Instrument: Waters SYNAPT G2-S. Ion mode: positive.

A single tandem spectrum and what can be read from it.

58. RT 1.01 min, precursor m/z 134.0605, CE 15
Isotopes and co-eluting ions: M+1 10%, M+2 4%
Dominant, 50-100%	131.067 107.049 [C7H7O+ loss of HCN]
Major, 20-50%	119.036
Minor, 5-20%	105.035 [C7H5O+ loss of CH3N]

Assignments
58 (134.0605): Ion formula C8H8NO+; adduct and structure open.
